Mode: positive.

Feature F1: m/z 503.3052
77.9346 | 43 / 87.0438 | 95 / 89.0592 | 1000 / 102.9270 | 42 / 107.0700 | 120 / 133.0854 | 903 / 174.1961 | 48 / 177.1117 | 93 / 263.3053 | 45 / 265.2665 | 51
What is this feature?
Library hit: undecaethylene glycol; C22H46O12; [M+H]+; OCCOCCOCCOCCOCCOCCOCCOCCOCCOCCOCCO. Regioisomers cannot be ruled out by MS2. (Organic oxygen compounds > Organooxygen compounds). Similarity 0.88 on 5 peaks. RT = 3.9 min.
Peak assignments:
  177.1117 C8H17O4+ (piece *CCOCCOCCOCCO)
  133.0854 C6H13O3+ (piece *CCOCCOCCO)
  107.0700 C4H11O3+ (piece *OCCOCCO)
  89.0592 C4H9O2+ (piece *CCOCCO)
  87.0438 C4H7O2+

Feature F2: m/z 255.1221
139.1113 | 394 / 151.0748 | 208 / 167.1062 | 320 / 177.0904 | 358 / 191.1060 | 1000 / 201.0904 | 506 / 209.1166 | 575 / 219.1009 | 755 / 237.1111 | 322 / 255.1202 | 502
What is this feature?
Ion formula C13H19O5+; adduct and structure open. Estimated probability 1.00. RT = 4.0 min.
Peak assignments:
  255.1202 C13H19O5+ precursor
  237.1111 C13H17O4+ (H2O lost)
  219.1009 C13H15O3+ (2 H2O lost)
  209.1166 C12H17O3+ (CH2O2 lost)
  201.0904 C13H13O2+ (3 H2O lost)
  191.1060 C12H15O2+ (CH2O2 + H2O lost)
  177.0904 C11H13O2+ (C2H6O3 lost)
  167.1062 C10H15O2+ (C3H4O3 lost)
  151.0748 C9H11O2+
  139.1113 C9H15O+

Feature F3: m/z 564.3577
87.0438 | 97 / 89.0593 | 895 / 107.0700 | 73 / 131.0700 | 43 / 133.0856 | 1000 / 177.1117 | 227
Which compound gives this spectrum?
[M+NH4]+ of C24H50O13. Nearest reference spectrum dodecaethylene glycol, OCCOCCOCCOCCOCCOCCOCCOCCOCCOCCOCCOCCO; the fit is partial, so an isomer is as likely. Belongs to Organic oxygen compounds > Organooxygen compounds. RT = 4.0 min.
Peak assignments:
  177.1117 C8H17O4+
  133.0856 C6H13O3+
  131.0700 C6H11O3+
  89.0593 C4H9O2+
  87.0438 C4H7O2+

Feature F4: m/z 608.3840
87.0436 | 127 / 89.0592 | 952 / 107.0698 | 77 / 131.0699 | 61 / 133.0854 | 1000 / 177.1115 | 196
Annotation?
Formula C26H54O14, ion [M+NH4]+. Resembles HO-PEG13-OH (OCCOCCOCCOCCOCCOCCOCCOCCOCCOCCOCCOCCOCCO) but not peak for peak; possibly an isomer. RT = 4.2 min.
Peak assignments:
  177.1115 C8H17O4+
  133.0854 C6H13O3+
  89.0592 C4H9O2+
  87.0436 C4H7O2+

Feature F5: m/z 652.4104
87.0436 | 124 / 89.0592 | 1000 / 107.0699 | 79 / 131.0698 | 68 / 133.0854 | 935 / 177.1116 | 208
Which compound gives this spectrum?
Level 3: C28H58O15 | [M+NH4]+ | HO-PEG14-OH or isomer | C(COCCOCCOCCOCCOCCOCCOCCOCCO)OCCOCCOCCOCCOCCO. RT = 4.3 min.
Peak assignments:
  177.1116 C8H17O4+
  133.0854 C6H13O3+
  131.0698 C6H11O3+
  89.0592 C4H9O2+
  87.0436 C4H7O2+

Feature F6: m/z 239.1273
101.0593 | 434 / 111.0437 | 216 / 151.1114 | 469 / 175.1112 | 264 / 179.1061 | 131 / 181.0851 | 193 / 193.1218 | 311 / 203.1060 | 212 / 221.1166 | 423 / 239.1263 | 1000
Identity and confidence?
Ion formula C13H19O4+; adduct and structure open. Estimated probability 0.99. RT = 4.4 min.
Peak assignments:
  239.1263 C13H19O4+ precursor
  221.1166 C13H17O3+ (H2O lost)
  203.1060 C13H15O2+ (2 H2O lost)
  193.1218 C12H17O2+ (CH2O2 lost)
  181.0851 C10H13O3+ (C3H6O lost)
  179.1061 C11H15O2+ (C2H4O2 lost)
  175.1112 C12H15O+ (CH2O2 + H2O lost)
  151.1114 C10H15O+ (C3H4O3 lost)
  111.0437 C6H7O2+
  101.0593 C5H9O2+

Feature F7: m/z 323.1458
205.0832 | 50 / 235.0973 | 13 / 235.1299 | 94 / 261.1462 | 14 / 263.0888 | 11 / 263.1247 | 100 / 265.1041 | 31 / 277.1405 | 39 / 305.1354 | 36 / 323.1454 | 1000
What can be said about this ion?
Likely formula C15H24O6 ([M+Na]+, ion C15H24NaO6+). Estimated probability 0.97. RT = 4.4 min.
Ranked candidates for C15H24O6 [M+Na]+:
  0.05 CC1C(O)CC2C(C)C(O)OC3OC4(C)CCC1C32OO4
  0.04 CC1CCC2C(C)C(O)OC3OC4(C)OOC32C1CC4O (in silico)
  0.03 CC(C)CC12CC3(O)OC1(OC(=O)CC2C)C(O)C3(C)O
  0.03 CC1CCC2C(C)C(O)OC3OC4(C)CC(O)C1C32OO4 (in silico)
  0.85 none of these
Peak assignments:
  323.1454 C15H24NaO6+ precursor
  305.1354 C15H22NaO5+ (H2O lost)
  277.1405 C14H22NaO4+ (CH2O2 lost)
  263.1247 C13H20NaO4+ (C2H4O2 lost)
  263.0888 C12H16NaO5+ (C3H8O lost)
  261.1462 C14H22NaO3+ (CH2O3 lost)
  235.1299 C12H20NaO3+ (C3H4O3 lost)
  235.0973 C13H15O4+ (C2H9NaO2 lost)
  205.0832 C10H14NaO3+

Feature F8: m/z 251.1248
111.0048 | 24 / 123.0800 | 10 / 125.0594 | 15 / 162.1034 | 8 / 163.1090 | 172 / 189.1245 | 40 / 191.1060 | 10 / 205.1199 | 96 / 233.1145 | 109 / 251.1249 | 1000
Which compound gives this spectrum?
Likely formula C12H20O4 ([M+Na]+, ion C12H20NaO4+). Estimated probability 0.96. RT = 4.6 min.
Peak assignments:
  251.1249 C12H20NaO4+ precursor
  233.1145 C12H18NaO3+ (H2O lost)
  205.1199 C11H18NaO2+ (CH2O2 lost)
  191.1060 C12H15O2+ (H5NaO2 lost)
  189.1245 C11H18NaO+ (CH2O3 lost)
  163.1090 C9H16NaO+ (C3H4O3 lost)
  125.0594 C7H9O2+
  111.0048 C3H4NaO3+

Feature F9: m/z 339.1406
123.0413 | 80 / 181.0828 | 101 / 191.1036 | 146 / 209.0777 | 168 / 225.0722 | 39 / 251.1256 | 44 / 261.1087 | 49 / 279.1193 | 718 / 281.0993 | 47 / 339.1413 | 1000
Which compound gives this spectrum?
Likely formula C15H24O7 ([M+Na]+, ion C15H24NaO7+). Estimated probability 0.94. RT = 4.6 min.
Peak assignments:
  339.1413 C15H24NaO7+ precursor
  279.1193 C13H20NaO5+ (C2H4O2 lost)
  261.1087 C13H18NaO4+ (C2H6O3 lost)
  225.0722 C9H14NaO5+
  209.0777 C9H14NaO4+
  191.1036 C10H16NaO2+
  181.0828 C8H14NaO3+
  123.0413 C5H8NaO2+

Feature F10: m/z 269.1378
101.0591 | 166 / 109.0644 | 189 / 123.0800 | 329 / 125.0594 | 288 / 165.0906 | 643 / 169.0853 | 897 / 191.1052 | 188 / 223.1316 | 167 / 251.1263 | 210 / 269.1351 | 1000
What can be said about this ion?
Ion formula C14H21O5+; adduct and structure open. Estimated probability 0.99. RT = 4.6 min.
Peak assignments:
  269.1351 C14H21O5+ precursor
  251.1263 C14H19O4+ (H2O lost)
  223.1316 C13H19O3+ (CH2O2 lost)
  191.1052 C12H15O2+ (C2H6O3 lost)
  169.0853 C9H13O3+
  165.0906 C10H13O2+
  125.0594 C7H9O2+
  109.0644 C7H9O+
  101.0591 C5H9O2+

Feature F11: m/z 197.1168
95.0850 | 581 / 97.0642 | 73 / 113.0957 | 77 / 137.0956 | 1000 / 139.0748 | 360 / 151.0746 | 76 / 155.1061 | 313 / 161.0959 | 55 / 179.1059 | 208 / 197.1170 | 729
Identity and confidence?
Ion formula C11H17O3+; adduct and structure open. Estimated probability 1.00. RT = 4.7 min.
Peak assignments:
  197.1170 C11H17O3+ precursor
  179.1059 C11H15O2+ (H2O lost)
  161.0959 C11H13O+ (2 H2O lost)
  155.1061 C9H15O2+ (C2H2O lost)
  151.0746 C9H11O2+ (C2H6O lost)
  139.0748 C8H11O2+ (C3H6O lost)
  137.0956 C9H13O+ (C2H4O2 lost)
  113.0957 C7H13O+ (C4H4O2 lost)
  97.0642 C6H9O+
  95.0850 C7H11+

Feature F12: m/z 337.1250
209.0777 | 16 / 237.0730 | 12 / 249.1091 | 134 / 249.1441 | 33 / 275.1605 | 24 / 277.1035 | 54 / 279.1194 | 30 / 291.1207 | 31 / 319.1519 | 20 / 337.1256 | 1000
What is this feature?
Likely formula C15H22O7 ([M+Na]+, ion C15H22NaO7+). Estimated probability 0.94. RT = 4.7 min.
Peak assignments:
  337.1256 C15H22NaO7+ precursor
  291.1207 C14H20NaO5+ (CH2O2 lost)
  277.1035 C13H18NaO5+ (C2H4O2 lost)
  249.1441 C13H22NaO3+ (C2O4 lost)
  249.1091 C12H18NaO4+ (C3H4O3 lost)
  209.0777 C9H14NaO4+

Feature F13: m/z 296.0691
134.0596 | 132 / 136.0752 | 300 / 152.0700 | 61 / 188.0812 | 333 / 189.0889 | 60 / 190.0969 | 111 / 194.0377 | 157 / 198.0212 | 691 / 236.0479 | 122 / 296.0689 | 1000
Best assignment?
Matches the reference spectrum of Acetyl-sulfamethoxazole. Formula C12H13N3O4S, ion [M+H]+, structure CC(=O)Nc1ccc(S(=O)(=O)Nc2cc(C)on2)cc1. Stereochemistry is not determined. RT = 4.8 min.
Peak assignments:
  296.0689 C12H14N3O4S+ precursor
  236.0479 C10H10N3O2S+ (C2H4O2 lost)
  198.0212 C8H8NO3S+ (piece *S(=O)(=O)c1ccc(NC(C)=O)cc1)
  194.0377 C8H8N3OS+
  190.0969 C10H12N3O+
  188.0812 C10H10N3O+
  136.0752 C8H10NO+ (piece *c1ccc(NC(C)=O)cc1)
  134.0596 C8H8NO+ (piece *c1ccc(NC(C)=O)cc1)

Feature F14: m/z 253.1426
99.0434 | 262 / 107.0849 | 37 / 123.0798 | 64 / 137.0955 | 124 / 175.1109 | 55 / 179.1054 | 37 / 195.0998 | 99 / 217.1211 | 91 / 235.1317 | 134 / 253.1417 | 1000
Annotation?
Ion formula C14H21O4+; adduct and structure open. Estimated probability 1.00. RT = 4.8 min.
Peak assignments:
  253.1417 C14H21O4+ precursor
  235.1317 C14H19O3+ (H2O lost)
  217.1211 C14H17O2+ (2 H2O lost)
  195.0998 C11H15O3+ (C3H6O lost)
  179.1054 C11H15O2+ (C3H6O2 lost)
  175.1109 C12H15O+ (C2H6O3 lost)
  137.0955 C9H13O+
  107.0849 C8H11+
  99.0434 C5H7O2+

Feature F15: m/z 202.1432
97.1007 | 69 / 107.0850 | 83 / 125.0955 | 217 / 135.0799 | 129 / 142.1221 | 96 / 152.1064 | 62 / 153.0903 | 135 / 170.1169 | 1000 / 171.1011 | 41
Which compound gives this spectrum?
Likely formula C10H19NO3 ([M+H]+, ion C10H20NO3+). Likely class: Fatty Acyls. Estimated probability 0.98. RT = 4.8 min.
Ranked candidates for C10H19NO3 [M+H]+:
  0.42 methyl 9-amino-9-oxononanoate, COC(=O)CCCCCCCC(N)=O
  0.03 10-amino-10-oxodecanoic acid, NC(=O)CCCCCCCCC(=O)O
  0.03 8-amino-3,6-dimethyl-8-oxooctanoic acid, CC(CCC(C)CC(=O)O)CC(N)=O
  0.52 none of these
Peak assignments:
  171.1011 C9H15O3+ (CH5N lost)
  170.1169 C9H16NO2+ (CH4O lost)
  153.0903 C9H13O2+ (CH7NO lost)
  152.1064 C9H14NO+ (CH6O2 lost)
  142.1221 C8H16NO+ (C2H4O2 lost)
  135.0799 C9H11O+ (CH9NO2 lost)
  125.0955 C8H13O+ (C2H7NO2 lost)
  107.0850 C8H11+ (C2H9NO3 lost)
  97.1007 C7H13+

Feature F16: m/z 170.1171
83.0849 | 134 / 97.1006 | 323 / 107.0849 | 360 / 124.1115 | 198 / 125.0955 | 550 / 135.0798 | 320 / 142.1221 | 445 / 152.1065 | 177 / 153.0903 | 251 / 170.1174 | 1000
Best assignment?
Ion formula C9H16NO2+; adduct and structure open. Possibly formed in the source. Estimated probability 1.00. RT = 4.9 min.
Peak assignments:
  170.1174 C9H16NO2+ precursor
  153.0903 C9H13O2+ (NH3 lost)
  152.1065 C9H14NO+ (H2O lost)
  142.1221 C8H16NO+ (CO lost)
  135.0798 C9H11O+ (H2O + NH3 lost)
  125.0955 C8H13O+ (CH3NO lost)
  124.1115 C8H14N+ (CH2O2 lost)
  107.0849 C8H11+ (CH5NO2 lost)
  97.1006 C7H13+ (C2H3NO2 lost)
  83.0849 C6H11+ (C3H5NO2 lost)

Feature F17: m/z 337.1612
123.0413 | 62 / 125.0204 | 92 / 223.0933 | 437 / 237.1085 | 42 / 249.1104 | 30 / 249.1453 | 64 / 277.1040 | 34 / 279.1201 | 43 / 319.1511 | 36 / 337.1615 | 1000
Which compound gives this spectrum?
Likely formula C16H26O6 ([M+Na]+, ion C16H26NaO6+). Estimated probability 0.93. RT = 4.9 min.
Peak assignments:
  337.1615 C16H26NaO6+ precursor
  319.1511 C16H24NaO5+ (H2O lost)
  277.1040 C13H18NaO5+ (C3H8O lost)
  249.1453 C13H22NaO3+ (C3H4O3 lost)
  237.1085 C11H18NaO4+
  223.0933 C10H16NaO4+
  125.0204 C4H6NaO3+
  123.0413 C5H8NaO2+

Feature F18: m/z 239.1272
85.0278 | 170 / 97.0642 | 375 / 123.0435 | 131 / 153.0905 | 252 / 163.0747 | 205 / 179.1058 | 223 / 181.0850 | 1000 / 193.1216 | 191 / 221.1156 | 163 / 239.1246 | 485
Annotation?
Ion formula C13H19O4+; adduct and structure open. Estimated probability 0.99. RT = 5.1 min.
Peak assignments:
  239.1246 C13H19O4+ precursor
  221.1156 C13H17O3+ (H2O lost)
  193.1216 C12H17O2+ (CH2O2 lost)
  181.0850 C10H13O3+ (C3H6O lost)
  179.1058 C11H15O2+ (C2H4O2 lost)
  163.0747 C10H11O2+ (C3H8O2 lost)
  153.0905 C9H13O2+ (C4H6O2 lost)
  123.0435 C7H7O2+
  97.0642 C6H9O+
  85.0278 C4H5O2+

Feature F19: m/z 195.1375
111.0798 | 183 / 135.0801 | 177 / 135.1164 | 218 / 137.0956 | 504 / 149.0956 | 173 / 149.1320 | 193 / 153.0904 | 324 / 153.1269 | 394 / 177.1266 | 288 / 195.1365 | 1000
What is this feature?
Ion formula C12H19O2+; adduct and structure open. Estimated probability 1.00. RT = 5.2 min.
Peak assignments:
  195.1365 C12H19O2+ precursor
  177.1266 C12H17O+ (H2O lost)
  153.1269 C10H17O+ (C2H2O lost)
  153.0904 C9H13O2+ (C3H6 lost)
  149.1320 C11H17+ (CH2O2 lost)
  149.0956 C10H13O+ (C2H6O lost)
  137.0956 C9H13O+ (C3H6O lost)
  135.1164 C10H15+ (C2H4O2 lost)
  135.0801 C9H11O+ (C3H8O lost)
  111.0798 C7H11O+ (C5H8O lost)

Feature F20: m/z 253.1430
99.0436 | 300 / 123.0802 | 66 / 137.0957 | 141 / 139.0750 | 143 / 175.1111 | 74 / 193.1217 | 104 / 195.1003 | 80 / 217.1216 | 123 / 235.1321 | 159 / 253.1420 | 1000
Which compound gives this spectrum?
Ion formula C14H21O4+; adduct and structure open. Estimated probability 1.00. RT = 5.5 min.
Peak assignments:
  253.1420 C14H21O4+ precursor
  235.1321 C14H19O3+ (H2O lost)
  217.1216 C14H17O2+ (2 H2O lost)
  195.1003 C11H15O3+ (C3H6O lost)
  193.1217 C12H17O2+ (C2H4O2 lost)
  175.1111 C12H15O+ (C2H6O3 lost)
  139.0750 C8H11O2+
  137.0957 C9H13O+
  99.0436 C5H7O2+

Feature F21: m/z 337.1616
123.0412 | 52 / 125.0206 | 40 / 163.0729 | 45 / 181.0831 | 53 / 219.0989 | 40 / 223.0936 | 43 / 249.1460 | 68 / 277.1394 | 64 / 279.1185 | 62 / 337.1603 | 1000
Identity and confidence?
Likely formula C16H26O6 ([M+Na]+, ion C16H26NaO6+). Estimated probability 0.94. RT = 5.5 min.
Peak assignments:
  337.1603 C16H26NaO6+ precursor
  279.1185 C13H20NaO5+ (C3H6O lost)
  277.1394 C14H22NaO4+ (C2H4O2 lost)
  223.0936 C10H16NaO4+
  219.0989 C11H16NaO3+
  181.0831 C8H14NaO3+
  163.0729 C8H12NaO2+
  125.0206 C4H6NaO3+
  123.0412 C5H8NaO2+

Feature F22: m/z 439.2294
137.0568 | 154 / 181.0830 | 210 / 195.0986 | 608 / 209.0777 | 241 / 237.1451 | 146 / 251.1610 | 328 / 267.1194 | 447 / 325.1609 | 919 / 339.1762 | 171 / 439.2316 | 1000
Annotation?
Likely formula C21H36O8 ([M+Na]+, ion C21H36NaO8+). Estimated probability 0.97. RT = 5.7 min.
Peak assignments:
  439.2316 C21H36NaO8+ precursor
  339.1762 C16H28NaO6+
  267.1194 C12H20NaO5+
  251.1610 C13H24NaO3+
  237.1451 C12H22NaO3+
  209.0777 C9H14NaO4+
  195.0986 C9H16NaO3+
  181.0830 C8H14NaO3+
  137.0568 C6H10NaO2+

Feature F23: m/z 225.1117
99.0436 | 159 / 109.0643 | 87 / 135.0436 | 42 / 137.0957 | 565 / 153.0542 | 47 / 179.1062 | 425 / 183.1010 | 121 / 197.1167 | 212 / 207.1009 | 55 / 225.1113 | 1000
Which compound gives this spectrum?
Likely formula C12H16O4 ([M+H]+, ion C12H17O4+). Estimated probability 0.85. RT = 5.8 min.
Peak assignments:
  225.1113 C12H17O4+ precursor
  207.1009 C12H15O3+ (H2O lost)
  197.1167 C11H17O3+ (CO lost)
  183.1010 C10H15O3+ (C2H2O lost)
  179.1062 C11H15O2+ (CH2O2 lost)
  153.0542 C8H9O3+ (C4H8O lost)
  137.0957 C9H13O+ (C3H4O3 lost)
  135.0436 C8H7O2+ (C4H10O2 lost)
  109.0643 C7H9O+
  99.0436 C5H7O2+

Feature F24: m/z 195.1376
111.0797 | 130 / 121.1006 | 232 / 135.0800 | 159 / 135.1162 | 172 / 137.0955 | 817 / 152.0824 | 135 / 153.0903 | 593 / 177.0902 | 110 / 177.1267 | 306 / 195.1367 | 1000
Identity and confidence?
Ion formula C12H19O2+; adduct and structure open. Estimated probability 1.00. RT = 6.0 min.
Peak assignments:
  195.1367 C12H19O2+ precursor
  177.1267 C12H17O+ (H2O lost)
  153.0903 C9H13O2+ (C3H6 lost)
  152.0824 C9H12O2+•
  137.0955 C9H13O+ (C3H6O lost)
  135.1162 C10H15+ (C2H4O2 lost)
  135.0800 C9H11O+ (C3H8O lost)
  121.1006 C9H13+ (C3H6O2 lost)
  111.0797 C7H11O+ (C5H8O lost)

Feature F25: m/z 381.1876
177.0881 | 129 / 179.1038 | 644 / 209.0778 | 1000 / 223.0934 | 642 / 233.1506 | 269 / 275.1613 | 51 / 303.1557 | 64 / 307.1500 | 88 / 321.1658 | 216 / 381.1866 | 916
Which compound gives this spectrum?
Likely formula C18H30O7 ([M+Na]+, ion C18H30NaO7+). Estimated probability 0.98. RT = 6.1 min.
Peak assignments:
  381.1866 C18H30NaO7+ precursor
  321.1658 C16H26NaO5+ (C2H4O2 lost)
  307.1500 C15H24NaO5+ (C3H6O2 lost)
  233.1506 C13H22NaO2+
  223.0934 C10H16NaO4+
  209.0778 C9H14NaO4+
  179.1038 C9H16NaO2+
  177.0881 C9H14NaO2+

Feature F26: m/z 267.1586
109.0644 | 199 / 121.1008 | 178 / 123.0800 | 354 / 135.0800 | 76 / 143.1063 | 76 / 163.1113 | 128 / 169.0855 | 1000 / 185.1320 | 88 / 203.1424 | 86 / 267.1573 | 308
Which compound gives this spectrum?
Ion formula C15H23O4+; adduct and structure open. Estimated probability 1.00. RT = 6.1 min.
Peak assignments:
  267.1573 C15H23O4+ precursor
  203.1424 C14H19O+ (CH2O2 + H2O lost)
  185.1320 C14H17+ (CH6O4 lost)
  169.0855 C9H13O3+ (C6H10O lost)
  163.1113 C11H15O+
  143.1063 C8H15O2+
  135.0800 C9H11O+
  121.1008 C9H13+
  109.0644 C7H9O+

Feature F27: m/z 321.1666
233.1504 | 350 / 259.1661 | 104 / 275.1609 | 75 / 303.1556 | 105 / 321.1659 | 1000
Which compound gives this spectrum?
Likely formula C16H26O5 ([M+Na]+, ion C16H26NaO5+). Estimated probability 0.99. RT = 6.2 min.
Ranked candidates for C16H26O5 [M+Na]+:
  0.20 CC1CCC2(C)C(C)C(O)OC3OC4(C)CCC1C32OO4
  0.05 CC1CCC2C(C)C(O)OC3OC4(C)CCC1C32COO4
  0.05 CC1CCC2C(C)C(O)OC3OC4(C)CCCC1C32OO4
  0.70 none of these
Peak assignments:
  321.1659 C16H26NaO5+ precursor
  303.1556 C16H24NaO4+ (H2O lost)
  275.1609 C15H24NaO3+ (CH2O2 lost)
  259.1661 C15H24NaO2+ (CH2O3 lost)
  233.1504 C13H22NaO2+ (C3H4O3 lost)

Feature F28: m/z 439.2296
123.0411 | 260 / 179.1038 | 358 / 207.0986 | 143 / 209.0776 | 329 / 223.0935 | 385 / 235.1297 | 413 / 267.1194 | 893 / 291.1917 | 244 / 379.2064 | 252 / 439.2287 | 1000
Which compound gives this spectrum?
Likely formula C21H36O8 ([M+Na]+, ion C21H36NaO8+). Estimated probability 0.94. RT = 6.4 min.
Peak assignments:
  439.2287 C21H36NaO8+ precursor
  379.2064 C19H32NaO6+ (C2H4O2 lost)
  291.1917 C16H28NaO3+
  267.1194 C12H20NaO5+
  235.1297 C12H20NaO3+
  223.0935 C10H16NaO4+
  209.0776 C9H14NaO4+
  207.0986 C10H16NaO3+
  179.1038 C9H16NaO2+
  123.0411 C5H8NaO2+

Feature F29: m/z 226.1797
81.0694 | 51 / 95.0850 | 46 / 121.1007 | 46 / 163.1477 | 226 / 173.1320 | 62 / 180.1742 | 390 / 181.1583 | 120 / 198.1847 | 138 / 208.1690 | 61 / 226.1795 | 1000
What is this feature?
Ion formula C13H24NO2+; adduct and structure open. Estimated probability 1.00. RT = 6.4 min.
Peak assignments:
  226.1795 C13H24NO2+ precursor
  208.1690 C13H22NO+ (H2O lost)
  198.1847 C12H24NO+ (CO lost)
  181.1583 C12H21O+ (CH3NO lost)
  180.1742 C12H22N+ (CH2O2 lost)
  173.1320 C13H17+ (2 H2O + NH3 lost)
  163.1477 C12H19+ (CH5NO2 lost)
  121.1007 C9H13+
  95.0850 C7H11+
  81.0694 C6H9+

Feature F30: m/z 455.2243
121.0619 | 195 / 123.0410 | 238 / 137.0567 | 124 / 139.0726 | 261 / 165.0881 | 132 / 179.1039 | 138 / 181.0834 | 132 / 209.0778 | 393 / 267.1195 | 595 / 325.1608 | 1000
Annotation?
Likely formula C21H36O9 ([M+Na]+, ion C21H36NaO9+). Estimated probability 0.93. RT = 6.4 min.
Peak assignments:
  267.1195 C12H20NaO5+
  209.0778 C9H14NaO4+
  181.0834 C8H14NaO3+
  179.1039 C9H16NaO2+
  165.0881 C8H14NaO2+
  139.0726 C6H12NaO2+
  137.0567 C6H10NaO2+
  123.0410 C5H8NaO2+
  121.0619 C6H10NaO+

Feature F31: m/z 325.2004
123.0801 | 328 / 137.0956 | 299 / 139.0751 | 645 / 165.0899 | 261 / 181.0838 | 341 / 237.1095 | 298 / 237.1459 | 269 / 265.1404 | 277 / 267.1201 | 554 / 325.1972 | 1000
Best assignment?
Ion formula C18H29O5+; adduct and structure open. Estimated probability 0.96. RT = 6.5 min.
Peak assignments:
  325.1972 C18H29O5+ precursor
  267.1201 C14H19O5+ (C4H10 lost)
  265.1404 C15H21O4+ (C3H8O lost)
  237.1459 C14H21O3+ (C4H8O2 lost)
  237.1095 C13H17O4+ (C5H12O lost)
  181.0838 C10H13O3+
  165.0899 C10H13O2+
  139.0751 C8H11O2+
  137.0956 C9H13O+

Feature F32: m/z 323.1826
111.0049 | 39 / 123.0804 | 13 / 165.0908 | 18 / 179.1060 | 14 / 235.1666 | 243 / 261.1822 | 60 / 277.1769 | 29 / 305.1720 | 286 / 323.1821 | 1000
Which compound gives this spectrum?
Likely formula C16H28O5 ([M+Na]+, ion C16H28NaO5+). Estimated probability 0.94. RT = 7.0 min.
Peak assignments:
  323.1821 C16H28NaO5+ precursor
  305.1720 C16H26NaO4+ (H2O lost)
  277.1769 C15H26NaO3+ (CH2O2 lost)
  261.1822 C15H26NaO2+ (CH2O3 lost)
  179.1060 C11H15O2+
  165.0908 C10H13O2+
  111.0049 C3H4NaO3+

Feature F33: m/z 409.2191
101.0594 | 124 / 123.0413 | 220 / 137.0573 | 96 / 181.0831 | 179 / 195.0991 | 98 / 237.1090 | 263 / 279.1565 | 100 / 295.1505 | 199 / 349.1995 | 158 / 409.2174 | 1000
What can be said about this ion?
Likely formula C20H34O7 ([M+Na]+, ion C20H34NaO7+). Estimated probability 0.91. RT = 7.2 min.
Peak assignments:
  409.2174 C20H34NaO7+ precursor
  237.1090 C11H18NaO4+
  195.0991 C9H16NaO3+
  181.0831 C8H14NaO3+
  137.0573 C6H10NaO2+
  123.0413 C5H8NaO2+
  101.0594 C5H9O2+

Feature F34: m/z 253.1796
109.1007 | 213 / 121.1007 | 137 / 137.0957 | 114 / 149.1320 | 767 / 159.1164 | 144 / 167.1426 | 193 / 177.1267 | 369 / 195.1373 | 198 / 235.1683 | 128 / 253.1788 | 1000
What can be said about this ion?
Likely formula C15H24O3 ([M+H]+, ion C15H25O3+). Estimated probability 0.87. RT = 7.4 min.
Peak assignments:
  253.1788 C15H25O3+ precursor
  235.1683 C15H23O2+ (H2O lost)
  195.1373 C12H19O2+ (C3H6O lost)
  177.1267 C12H17O+ (C3H8O2 lost)
  167.1426 C11H19O+ (C4H6O2 lost)
  159.1164 C12H15+ (C3H10O3 lost)
  149.1320 C11H17+
  137.0957 C9H13O+
  121.1007 C9H13+
  109.1007 C8H13+

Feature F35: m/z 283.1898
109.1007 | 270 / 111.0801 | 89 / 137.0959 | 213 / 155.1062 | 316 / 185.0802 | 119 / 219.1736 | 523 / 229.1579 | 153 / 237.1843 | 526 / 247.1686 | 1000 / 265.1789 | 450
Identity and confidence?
Ion formula C16H27O4+; adduct and structure open. Estimated probability 0.99. RT = 7.5 min.
Peak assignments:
  265.1789 C16H25O3+ (H2O lost)
  247.1686 C16H23O2+ (2 H2O lost)
  237.1843 C15H25O2+ (CH2O2 lost)
  229.1579 C16H21O+ (3 H2O lost)
  219.1736 C15H23O+ (CH2O2 + H2O lost)
  185.0802 C9H13O4+ (C7H14 lost)
  155.1062 C9H15O2+
  137.0959 C9H13O+
  111.0801 C7H11O+
  109.1007 C8H13+

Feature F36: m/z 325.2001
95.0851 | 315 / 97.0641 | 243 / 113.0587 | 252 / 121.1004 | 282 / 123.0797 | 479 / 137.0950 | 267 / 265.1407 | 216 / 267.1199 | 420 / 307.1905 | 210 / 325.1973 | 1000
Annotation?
Tentative composition C18H29O5+. Estimated probability 0.81. RT = 7.9 min.
Peak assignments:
  325.1973 C18H29O5+ precursor
  307.1905 C18H27O4+ (H2O lost)
  267.1199 C14H19O5+ (C4H10 lost)
  265.1407 C15H21O4+ (C3H8O lost)
  137.0950 C9H13O+
  121.1004 C9H13+
  113.0587 C6H9O2+
  97.0641 C6H9O+
  95.0851 C7H11+

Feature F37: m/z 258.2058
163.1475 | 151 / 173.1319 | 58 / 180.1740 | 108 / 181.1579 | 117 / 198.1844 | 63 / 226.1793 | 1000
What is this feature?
Likely formula C14H27NO3 ([M+H]+, ion C14H28NO3+). Likely class: Fatty Acyls. Estimated probability 0.97. RT = 7.9 min.
Ranked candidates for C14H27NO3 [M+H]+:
  0.09 COC(=O)CCCCCCCCCCCC(N)=O (in silico)
  0.03 14-amino-14-oxotetradecanoic acid, NC(=O)CCCCCCCCCCCCC(=O)O (in silico)
  0.88 none of these
Peak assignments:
  226.1793 C13H24NO2+ (CH4O lost)
  198.1844 C12H24NO+ (C2H4O2 lost)
  181.1579 C12H21O+ (C2H7NO2 lost)
  180.1740 C12H22N+ (C2H6O3 lost)
  173.1319 C13H17+ (CH11NO3 lost)
  163.1475 C12H19+ (C2H9NO3 lost)

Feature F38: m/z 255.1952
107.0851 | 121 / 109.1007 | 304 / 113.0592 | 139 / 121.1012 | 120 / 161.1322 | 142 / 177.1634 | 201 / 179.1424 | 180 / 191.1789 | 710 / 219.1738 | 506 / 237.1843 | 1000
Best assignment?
Ion formula C15H27O3+; adduct and structure open. Estimated probability 1.00. RT = 8.1 min.
Peak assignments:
  237.1843 C15H25O2+ (H2O lost)
  219.1738 C15H23O+ (2 H2O lost)
  191.1789 C14H23+ (CH2O2 + H2O lost)
  179.1424 C12H19O+ (C3H8O2 lost)
  177.1634 C13H21+ (C2H6O3 lost)
  161.1322 C12H17+ (C3H10O3 lost)
  121.1012 C9H13+
  113.0592 C6H9O2+
  109.1007 C8H13+
  107.0851 C8H11+

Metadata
Acquired on: LTQ Orbitrap Elite
Study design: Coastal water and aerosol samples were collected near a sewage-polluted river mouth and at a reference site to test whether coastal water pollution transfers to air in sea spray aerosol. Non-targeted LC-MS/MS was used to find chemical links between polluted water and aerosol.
Run type: standard
Material: sea spray aerosol on filter
Data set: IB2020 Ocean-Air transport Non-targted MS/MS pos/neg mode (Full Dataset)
